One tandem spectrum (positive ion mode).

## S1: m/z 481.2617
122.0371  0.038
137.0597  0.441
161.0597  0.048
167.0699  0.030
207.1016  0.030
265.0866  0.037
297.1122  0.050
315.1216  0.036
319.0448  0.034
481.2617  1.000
No confident match or formula. Energy setting: 27.5.

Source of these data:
Organism listed for the study: Callistemon rigidus
Instrument: Q Exactive
Data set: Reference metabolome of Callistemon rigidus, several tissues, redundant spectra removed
